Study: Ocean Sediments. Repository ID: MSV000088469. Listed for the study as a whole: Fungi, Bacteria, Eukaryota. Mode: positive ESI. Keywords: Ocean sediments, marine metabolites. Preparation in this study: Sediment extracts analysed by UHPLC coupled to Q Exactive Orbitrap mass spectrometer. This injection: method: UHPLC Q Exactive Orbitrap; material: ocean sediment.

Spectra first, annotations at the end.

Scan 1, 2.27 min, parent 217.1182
86.061/100.0[C4H8NO+] 158.081/44.9[C7H12NO3+] 174.985/25.5 156.975/18.4 128.071/10.8[C6H10NO2+] 140.071/8.4[C7H10NO2+] 73.029/5.9[C3H5O2+] 145.097/3.3 159.962/3.1 74.061/3.1 199.108/2.8 217.119/2.7[precursor] 146.081/2.6 172.989/2.4 141.951/2.3 154.978/1.6
Scan 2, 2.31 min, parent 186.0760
126.055/100.0[C6H8NO2+] 138.055/90.0[C7H8NO2+] 114.055/57.2[C5H8NO2+] 144.066/47.0[C6H10NO3+] 85.029/31.1[C4H5O2+] 84.045/30.2[C4H6NO+] 186.076/30.0[precursor] 98.061/26.3[C5H8NO+] 96.045/23.3[C5H6NO+] 168.066/19.3[C8H10NO3+] 140.071/9.1[C7H10NO2+] 97.029/8.3[C5H5O2+] 109.029/8.1[C6H5O2+] 81.034/7.5[C5H5O+] 130.122/7.4 124.039/6.9[C6H6NO2+] 79.022/6.4 126.092/6.3 144.138/6.3 144.076/6.3 70.066/5.8[C4H8N+] 114.092/5.7[C6H12NO+] 170.896/5.6 81.071/5.3[C6H9+] 112.076/4.6[C6H10NO+] 127.039/4.6[C6H7O3+] 123.117/4.3 140.107/4.3
Scan 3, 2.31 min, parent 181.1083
139.098/100.0[C6H11N4+] 181.109/52.1[precursor] 97.076/21.0[C5H9N2+] 84.960/14.9 110.072/9.4[C5H8N3+] 163.098/8.1[C8H11N4+] 126.090/7.9 117.055/6.0 121.076/5.8[C7H9N2+] 98.072/5.5[C4H8N3+] 120.981/5.3 102.971/5.3 122.072/3.6 122.061/2.6 164.082/2.1 153.077/1.8 152.082/1.7 163.086/1.5 121.032/1.5 124.075/1.2 127.098/1.2 111.055/1.2 138.992/1.2 153.088/1.2
Scan 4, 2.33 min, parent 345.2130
345.213/100.0[precursor] 154.086/81.0[C8H12NO2+] 171.113/73.4[C8H15N2O2+] 140.071/60.1[C7H10NO2+] 158.081/37.4[C7H12NO3+] 153.102/11.8[C8H13N2O+] 328.187/10.8[C15H26N3O5+] 157.097/10.5[C7H13N2O2+] 188.140/8.7[C8H18N3O2+] 112.076/8.1[C6H10NO+] 327.203/7.3[C15H27N4O4+] 172.097/5.0[C8H14NO3+] 82.066/3.1 128.070/2.9 86.097/2.9 110.060/2.8 139.073/2.4 126.092/2.3 218.150/2.2 165.097/2.2 200.139/2.0 108.103/1.9 136.061/1.9 98.060/1.8 133.060/1.7
Scan 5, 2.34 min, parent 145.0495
99.044/100.0[C5H7O2+] 86.061/70.5 145.051/68.9[precursor] 71.050/28.6[C4H7O+] 127.039/26.3[C6H7O3+] 85.029/15.3[C4H5O2+] 81.034/10.6[C5H5O+] 74.061/9.6 100.076/9.4 128.071/8.6 114.033/6.4 83.013/4.4[C4H3O2+] 85.048/3.7 97.029/3.6 87.008/2.8 84.993/2.0
Scan 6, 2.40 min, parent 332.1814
158.081/100.0[C7H12NO3+] 140.071/73.2[C7H10NO2+] 332.182/65.5[precursor] 112.076/8.0[C6H10NO+] 72.082/7.8[C4H10N+] 157.098/7.0[C7H13N2O2+] 175.109/5.4[C7H15N2O3+] 315.156/4.4[C14H23N2O6+] 314.171/4.1[C14H24N3O5+] 171.149/2.6 139.087/2.1 150.904/1.6 84.081/1.5 113.093/1.4 112.043/1.4
Scan 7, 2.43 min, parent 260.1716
260.172/100.0[precursor] 243.145/60.0[C10H19N4O3+] 115.087/52.1[C5H11N2O+] 217.166/46.3[C9H21N4O2+] 98.061/31.9[C5H8NO+] 72.081/24.3[C4H10N+] 86.061/22.4[C4H8NO+] 87.045/21.2[C4H7O2+] 104.071/19.6[C4H10NO2+] 146.092/13.1[C5H12N3O2+] 226.119/10.0 132.114/6.4[C5H14N3O+] 200.140/6.4[C9H18N3O2+] 97.077/6.1[C5H9N2+] 114.103/6.0[C5H12N3+] 176.982/4.9 217.940/4.5 236.987/3.4 157.108/3.1[C6H13N4O+] 174.985/2.9 79.022/2.8 218.975/2.8 89.108/2.3 158.972/2.3 199.929/2.0 204.183/2.0 73.040/1.9 125.156/1.8
Scan 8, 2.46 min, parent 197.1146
139.073/100.0 127.073/73.6 197.115/58.6[precursor] 179.104/6.4[C7H11N6+] 85.051/4.3 70.066/4.2[C4H8N+] 168.078/2.9 97.051/2.6 151.073/2.4 169.133/2.2 71.050/2.0 72.082/1.5 169.083/1.3 113.071/1.3 137.083/1.3 110.047/1.2 98.061/1.0 118.881/1.0
Scan 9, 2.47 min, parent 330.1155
330.116/100.0[precursor] 208.058/42.6[C8H11NNaO4+] 298.090/29.9[C11H17NNaO7+] 181.108/21.8[C7H17O5+] 118.087/15.1[C5H12NO2+] 83.011/15.0[C2H4NaO2+] 258.095/14.5[C9H17NNaO6+] 113.021/10.5[C3H6NaO3+] 136.062/10.3 226.069/7.0[C8H13NNaO5+] 138.055/6.7[C7H8NO2+] 139.098/5.6 235.926/4.3 127.073/4.3[C5H12NaO2+] 80.953/3.2
Scan 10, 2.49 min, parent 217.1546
72.081/100.0[C4H10N+] 174.986/64.5 156.975/46.5 86.061/32.8[C4H8NO+] 116.107/23.6[C6H14NO+] 117.111/20.1 158.081/16.7[C7H12NO3+] 76.076/12.5[C3H10NO+] 159.962/8.8 141.952/6.4 172.989/6.4 128.071/4.7[C6H10NO2+] 217.155/4.5[precursor] 154.978/4.4 77.080/4.2 118.087/3.8 140.071/3.0 157.041/2.8 85.065/2.1 171.150/2.0 198.002/1.9 157.011/1.9 84.081/1.8 179.991/1.5 138.965/1.5 199.108/1.4 73.029/1.4 157.965/1.4
Scan 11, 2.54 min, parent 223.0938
223.093/100.0[precursor] 205.083/47.4[C8H9N6O+] 179.104/28.4[C7H11N6+] 177.088/28.0[C7H9N6+] 127.073/21.7 97.065/21.6 135.067/21.0[C6H7N4+] 163.061/11.0 181.072/7.3[C7H9N4O2+] 139.073/7.2 179.068/5.4[C6H7N6O+] 120.055/4.3[C6H6N3+] 85.051/4.3 110.047/3.9 137.046/3.7[C5H5N4O+] 105.070/3.4 110.072/3.3[C5H8N3+] 181.028/2.9 164.079/2.7 138.067/2.7[C6H8N3O+] 79.055/2.6 173.989/2.4 132.953/2.2 93.045/2.1[C5H5N2+] 81.070/2.1 81.045/2.0[C4H5N2+] 128.920/1.9 107.086/1.9
Scan 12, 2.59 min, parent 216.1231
116.107/100.0[C6H14NO+] 76.076/43.9[C3H10NO+] 85.065/9.0[C5H9O+] 81.070/8.5[C6H9+] 84.081/7.9[C5H10N+] 123.117/4.9[C9H15+] 216.124/4.4[precursor] 173.990/2.7 98.097/2.7 160.133/2.3 155.979/1.9 72.045/1.5 102.092/1.2 83.086/1.0
Scan 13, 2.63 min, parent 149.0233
149.023/100.0[precursor] 121.029/28.0[C7H5O2+] 108.017/10.2 93.034/6.7[C6H5O+] 121.040/6.0 143.927/5.1 107.086/3.4 111.044/3.4 93.070/3.0 139.009/2.9 121.102/2.5 121.065/2.1 99.011/2.0 107.906/1.8 91.055/1.8 138.018/1.4 105.035/1.3[C7H5O+] 95.050/1.3 100.002/1.2 90.109/1.0
Scan 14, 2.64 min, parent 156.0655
86.061/100.0[C4H8NO+] 128.071/54.8[C6H10NO2+] 114.055/36.9[C5H8NO2+] 156.066/30.0[precursor] 138.055/9.8[C7H8NO2+] 110.060/6.2[C6H8NO+] 98.060/3.2 72.081/2.4 72.045/2.0 96.045/1.9 83.086/1.7 74.061/1.5 86.024/1.3 110.097/1.3 154.050/1.3 110.072/1.2 97.102/1.1 84.045/1.0
Scan 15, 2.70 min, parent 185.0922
70.066/100.0[C4H8N+] 126.055/98.7[C6H8NO2+] 185.092/59.6[precursor] 114.055/40.5[C5H8NO2+] 72.045/28.6[C3H6NO+] 157.097/25.6[C7H13N2O2+] 84.045/24.0[C4H6NO+] 73.029/16.7[C3H5O2+] 140.071/15.1[C7H10NO2+] 167.082/12.7[C8H11N2O2+] 139.087/10.0[C7H11N2O+] 125.071/7.2[C6H9N2O+] 98.061/7.0[C5H8NO+] 86.097/5.3[C5H12N+] 121.076/5.1[C7H9N2+] 137.071/4.4[C7H9N2O+] 97.029/3.5 144.066/3.5 149.071/3.5 170.106/2.8 73.033/2.5 146.864/2.4 140.080/2.4 153.056/2.2
Scan 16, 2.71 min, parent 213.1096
139.073/100.0 213.109/42.7[precursor] 195.099/27.6[C7H11N6O+] 127.073/14.7 165.066/9.8 153.089/4.0 88.076/3.1 132.057/2.9 119.073/2.7 195.079/2.3 153.075/1.7 135.064/1.5 97.052/1.3 85.052/1.3 196.079/1.2 128.057/1.2 101.004/1.1 171.195/1.1
Scan 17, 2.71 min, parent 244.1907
244.191/100.0[precursor] 144.102/67.1[C7H14NO2+] 87.045/52.1[C4H7O2+] 104.071/22.3[C4H10NO2+] 85.065/10.5[C5H9O+] 123.117/4.9[C9H15+] 81.070/3.3[C6H9+] 84.081/2.5 72.045/2.0 140.071/1.5 202.005/1.4 102.092/1.3 114.055/1.1 83.086/1.1 188.128/1.0 185.092/0.8 70.066/0.8 202.144/0.8 183.994/0.7
Scan 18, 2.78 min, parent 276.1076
138.055/100.0[C7H8NO2+] 126.055/24.4[C6H8NO2+] 144.066/22.7[C6H10NO3+] 168.066/15.6[C8H10NO3+] 96.045/12.0[C5H6NO+] 84.045/10.9[C4H6NO+] 186.076/10.6[C8H12NO4+] 98.061/8.3[C5H8NO+] 109.029/3.7 97.029/3.4 276.107/3.2[precursor] 81.034/3.0 127.039/2.3 99.045/1.7 85.029/1.2
Scan 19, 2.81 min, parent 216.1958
216.196/100.0[precursor] 116.107/68.9[C6H14NO+] 76.076/30.0[C3H10NO+] 72.045/6.8[C3H6NO+] 81.070/6.6[C6H9+] 85.065/5.6[C5H9O+] 84.081/5.5[C5H10N+] 173.989/3.3 123.117/2.9[C9H15+] 155.979/2.8 98.097/2.2 199.108/2.1 100.076/2.0 86.061/1.9 128.071/1.8 160.133/1.6 154.086/1.0 102.092/0.9 140.071/0.8 172.988/0.8
Scan 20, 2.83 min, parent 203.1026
114.055/100.0[C5H8NO2+] 142.086/51.5[C7H12NO2+] 72.045/41.6[C3H6NO+] 144.066/21.7[C6H10NO3+] 126.055/18.1[C6H8NO2+] 90.055/16.3[C3H8NO2+] 140.071/15.7[C7H10NO2+] 161.092/8.5[C6H13N2O3+] 84.045/8.4[C4H6NO+] 185.092/8.3[C8H13N2O3+] 124.076/5.6[C7H10NO+] 158.081/4.7[C7H12NO3+] 86.061/4.4[C4H8NO+] 203.103/4.3[precursor] 143.082/3.9 128.070/3.3 100.076/3.1 87.045/2.6 81.070/2.3 73.029/2.2 160.097/2.2 147.117/1.9 186.077/1.8 112.076/1.6 105.070/1.6 80.050/1.3 95.086/1.2 89.071/1.2

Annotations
1 (217.1182): Composition C9H17N2O4+; not identified further. Class: Carboxylic acids and derivatives.
2 (186.0760): Composition C8H12NO4+; not identified further.
3 (181.1083): Composition C8H13N4O+; not identified further.
4 (345.2130): C15H29N4O5+; most likely C15H28N4O5 as [M+H]+. No structure assigned.
5 (145.0495): Composition C6H9O4+; not identified further.
6 (332.1814): Composition C14H26N3O6+; not identified further.
7 (260.1716): C10H22N5O3+; most likely C10H21N5O3 as [M+H]+. No structure assigned.
8 (197.1146): C7H13N6O+; most likely C7H12N6O as [M+H]+. No structure assigned.
Ranked candidates for C7H12N6O [M+H]+: CC(=O)CCNc1nc(N)nc(N)n1 (in silico): 0.19 | 2-N-(prop-2-enoxymethyl)-1,3,5-triazine-2,4,6-triamine, C=CCOCNc1nc(N)nc(N)n1: 0.14 | none of these: 0.67
9 (330.1155): C12H21NNaO8+; most likely C12H21NO8 as [M+Na]+. No structure assigned.
Ranked candidates for C12H21NO8 [M+Na]+: COC1OC(CO)C(O)C(OC(C)C(=O)O)C1NC(C)=O: 0.49 | none of these: 0.51
10 (217.1546): C10H21N2O3+; most likely C10H20N2O3 as [M+H]+. No structure assigned. Class: Carboxylic acids and derivatives.
11 (223.0938): C8H11N6O2+; most likely C8H10N6O2 as [M+H]+. No structure assigned.
Ranked candidates for C8H10N6O2 [M+H]+: C#CCC(Nc1nc(N)nc(N)n1)C(=O)O (in silico): 0.17 | none of these: 0.83
12 (216.1231): Composition C10H18NO4+; not identified further.
13 (149.0233): Composition C8H5O3+; not identified further.
14 (156.0655): Composition C7H10NO3+; not identified further.
Ranked candidates for C7H11NO4 [M+H-H2O]+: Oxaceprol, CC(=O)N1CC(O)CC1C(=O)O: 0.30 | none of these: 0.70
15 (185.0922): Composition C8H13N2O3+; not identified further.
16 (213.1096): C7H13N6O2+; most likely C7H12N6O2 as [M+H]+. No structure assigned.
17 (244.1907): C13H26NO3+; most likely C13H25NO3 as [M+H]+. No structure assigned. Class: Piperidines.
Ranked candidates for C13H25NO3 [M+H]+: CC(=O)OCCN1C(C)(C)CC(O)CC1(C)C (in silico): 0.13 | CC1(C)CC(O)CC(C)(C)N1CCCC(=O)O: 0.06 | none of these: 0.81
18 (276.1076): Composition C11H18NO7+; not identified further.
19 (216.1958): Composition C12H26NO2+; not identified further.
20 (203.1026): C8H15N2O4+; most likely C8H14N2O4 as [M+H]+. No structure assigned. Class: Carboxylic acids and derivatives.
